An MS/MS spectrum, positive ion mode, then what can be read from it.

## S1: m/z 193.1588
{"masses": [193.159,175.148,152.144,149.060,135.117,135.044,133.102,130.017,124.087,119.086,109.102,107.086,95.085,93.070,91.888,89.060,60.045,58.066], "heights": [66,81,44,43,1000,283,45,73,117,68,59,58,67,135,73,234,72,91], "assignment": ["precursor","C13H19+ (H2O lost)","","","C10H15+ (C3H6O lost)","","C10H13+ (C3H8O lost)","","","C9H11+ (C4H10O lost)","C8H13+ (C5H8O lost)","C8H11+ (C5H10O lost)","C7H11+ (C6H10O lost)","C7H9+ (C6H12O lost)","","","",""]}
Which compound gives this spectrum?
The ion is C13H21O+. May be an in-source fragment. (p = 1.00). Elutes at 369 s.

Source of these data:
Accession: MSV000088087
